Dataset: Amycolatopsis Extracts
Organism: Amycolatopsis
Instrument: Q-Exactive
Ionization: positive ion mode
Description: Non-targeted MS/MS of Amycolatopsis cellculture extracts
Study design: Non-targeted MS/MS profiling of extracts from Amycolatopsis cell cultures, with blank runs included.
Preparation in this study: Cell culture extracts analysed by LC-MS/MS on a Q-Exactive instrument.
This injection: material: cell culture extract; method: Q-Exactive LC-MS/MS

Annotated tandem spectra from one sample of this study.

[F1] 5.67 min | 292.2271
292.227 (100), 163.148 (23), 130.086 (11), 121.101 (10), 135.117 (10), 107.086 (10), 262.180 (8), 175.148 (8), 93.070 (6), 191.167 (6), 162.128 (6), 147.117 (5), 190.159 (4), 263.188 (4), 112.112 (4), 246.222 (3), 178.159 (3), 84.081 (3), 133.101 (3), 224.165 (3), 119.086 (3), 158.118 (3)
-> The ion is C18H30NO2+. Confidence 0.98.
Assigned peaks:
292.227 = C18H30NO2+ (precursor)
263.188 = C16H25NO2+•
262.180 = C16H24NO2+ (C2H6 lost)
246.222 = C17H28N+ (CH2O2 lost)
224.165 = C13H22NO2+ (C5H8 lost)
191.167 = C13H21N+•
190.159 = C13H20N+
178.159 = C12H20N+
175.148 = C13H19+
163.148 = C12H19+
162.128 = C11H16N+
158.118 = C8H16NO2+
147.117 = C11H15+
135.117 = C10H15+
133.101 = C10H13+
130.086 = C6H12NO2+
121.101 = C9H13+
119.086 = C9H11+
112.112 = C7H14N+
107.086 = C8H11+
93.070 = C7H9+
84.081 = C5H10N+

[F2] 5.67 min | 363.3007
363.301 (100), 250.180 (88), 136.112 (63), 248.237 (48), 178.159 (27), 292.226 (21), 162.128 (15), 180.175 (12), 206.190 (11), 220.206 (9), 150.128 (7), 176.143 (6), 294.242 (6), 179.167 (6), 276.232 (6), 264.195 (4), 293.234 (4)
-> C22H39N2O2+; most likely C22H38N2O2 as [M+H]+. No structure assigned. Confidence 0.84.
Assigned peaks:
363.301 = C22H39N2O2+ (precursor)
294.242 = C18H32NO2+ (C4H7N lost)
292.226 = C18H30NO2+ (C4H9N lost)
276.232 = C18H30NO+ (C4H9NO lost)
264.195 = C16H26NO2+ (C6H13N lost)
250.180 = C15H24NO2+
248.237 = C17H30N+
220.206 = C15H26N+
206.190 = C14H24N+
180.175 = C12H22N+
178.159 = C12H20N+
176.143 = C12H18N+
162.128 = C11H16N+
150.128 = C10H16N+
136.112 = C9H14N+

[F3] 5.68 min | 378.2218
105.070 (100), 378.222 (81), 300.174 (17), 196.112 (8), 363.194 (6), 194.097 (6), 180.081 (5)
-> C28H28N+; most likely C28H27N as [M+H]+. No structure assigned. Likely class: Benzene and substituted derivatives. Confidence 0.98.
Assigned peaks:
378.222 = C28H28N+ (precursor)
300.174 = C22H22N+ (C6H6 lost)
196.112 = C14H14N+
194.097 = C14H12N+
180.081 = C13H10N+
105.070 = C8H9+
Chance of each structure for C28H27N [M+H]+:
0.30 4-(1-phenylethyl)-N-[4-(1-phenylethyl)phenyl]aniline, CC(c1ccccc1)c1ccc(Nc2ccc(C(C)c3ccccc3)cc2)cc1
0.11 2-(1-phenylethyl)-N-[2-(1-phenylethyl)phenyl]aniline, CC(c1ccccc1)c1ccccc1Nc1ccccc1C(C)c1ccccc1
0.06 3-(1-phenylethyl)-N-[3-(1-phenylethyl)phenyl]aniline, CC(c1ccccc1)c1cccc(Nc2cccc(C(C)c3ccccc3)c2)c1
0.53 something else

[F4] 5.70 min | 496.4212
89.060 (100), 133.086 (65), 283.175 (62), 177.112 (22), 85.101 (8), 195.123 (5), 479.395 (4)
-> C26H58NO7+; most likely C26H54O7 as [M+NH4]+. No structure assigned. Likely class: Organooxygen compounds. Confidence 0.91.
Assigned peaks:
479.395 = C26H55O7+ (NH3 lost)
283.175 = C12H27O7+
195.123 = C8H19O5+
85.101 = C6H13+
Chance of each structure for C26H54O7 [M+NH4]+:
0.30 3,6,9,12,15,18-Hexaoxadotriacontan-1-ol, CCCCCCCCCCCCCCOCCOCCOCCOCCOCCOCCO
0.07 CCCCCCCCCCCCC(C)OCCOCCOCCOCCOCCOCCO (in silico)
0.63 something else

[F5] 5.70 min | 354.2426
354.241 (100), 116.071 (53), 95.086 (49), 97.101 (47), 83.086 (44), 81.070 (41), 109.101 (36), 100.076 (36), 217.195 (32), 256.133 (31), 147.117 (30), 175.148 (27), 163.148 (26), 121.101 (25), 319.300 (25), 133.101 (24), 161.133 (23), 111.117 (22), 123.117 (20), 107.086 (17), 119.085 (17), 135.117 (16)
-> Best ion formula, uncertain: C23H32NO2+. Confidence 0.62.
Assigned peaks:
354.241 = C23H32NO2+ (precursor)
256.133 = C16H18NO2+ (C7H14 lost)
217.195 = C16H25+
175.148 = C13H19+
163.148 = C12H19+
161.133 = C12H17+
147.117 = C11H15+
135.117 = C10H15+
133.101 = C10H13+
123.117 = C9H15+
121.101 = C9H13+
119.085 = C9H11+
116.071 = C5H10NO2+
111.117 = C8H15+
109.101 = C8H13+
107.086 = C8H11+
100.076 = C5H10NO+
97.101 = C7H13+
95.086 = C7H11+
83.086 = C6H11+
81.070 = C6H9+

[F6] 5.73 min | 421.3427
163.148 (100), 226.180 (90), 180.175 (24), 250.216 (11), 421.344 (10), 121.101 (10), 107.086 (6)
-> Best ion formula, uncertain: C25H45N2O3+. Confidence 0.87.
Assigned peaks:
421.344 = C25H45N2O3+ (precursor)
250.216 = C16H28NO+
226.180 = C13H24NO2+
180.175 = C12H22N+
163.148 = C12H19+
121.101 = C9H13+
107.086 = C8H11+

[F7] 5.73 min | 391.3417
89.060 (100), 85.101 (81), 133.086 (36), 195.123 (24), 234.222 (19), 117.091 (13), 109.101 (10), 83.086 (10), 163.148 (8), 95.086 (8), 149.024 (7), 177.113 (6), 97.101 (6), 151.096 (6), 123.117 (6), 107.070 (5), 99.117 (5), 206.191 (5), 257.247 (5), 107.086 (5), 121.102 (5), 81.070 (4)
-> C22H47O5+; most likely C22H46O5 as [M+H]+. No structure assigned. Likely class: Organooxygen compounds. Confidence 0.96.
Assigned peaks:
257.247 = C16H33O2+
195.123 = C8H19O5+
163.148 = C12H19+
151.096 = C6H15O4+
123.117 = C9H15+
121.102 = C9H13+
117.091 = C6H13O2+
109.101 = C8H13+
107.086 = C8H11+
107.070 = C4H11O3+
99.117 = C7H15+
97.101 = C7H13+
95.086 = C7H11+
85.101 = C6H13+
83.086 = C6H11+
81.070 = C6H9+
Chance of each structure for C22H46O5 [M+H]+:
0.37 2-[2-[2-(2-tetradecoxyethoxy)ethoxy]ethoxy]ethanol, CCCCCCCCCCCCCCOCCOCCOCCOCCO
0.63 something else

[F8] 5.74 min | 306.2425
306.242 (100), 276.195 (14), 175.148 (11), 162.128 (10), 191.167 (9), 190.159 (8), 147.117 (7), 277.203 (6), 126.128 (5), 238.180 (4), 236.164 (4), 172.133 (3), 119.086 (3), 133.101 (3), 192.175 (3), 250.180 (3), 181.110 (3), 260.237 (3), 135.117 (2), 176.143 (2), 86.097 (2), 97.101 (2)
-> The ion is C19H32NO2+. Confidence 0.98.
Assigned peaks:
306.242 = C19H32NO2+ (precursor)
277.203 = C17H27NO2+•
276.195 = C17H26NO2+ (C2H6 lost)
260.237 = C18H30N+ (CH2O2 lost)
250.180 = C15H24NO2+ (C4H8 lost)
238.180 = C14H24NO2+ (C5H8 lost)
236.164 = C14H22NO2+ (C5H10 lost)
192.175 = C13H22N+
191.167 = C13H21N+•
190.159 = C13H20N+
181.110 = C10H15NO2+•
176.143 = C12H18N+
175.148 = C13H19+
172.133 = C9H18NO2+
162.128 = C11H16N+
147.117 = C11H15+
135.117 = C10H15+
133.101 = C10H13+
126.128 = C8H16N+
119.086 = C9H11+
97.101 = C7H13+
86.097 = C5H12N+
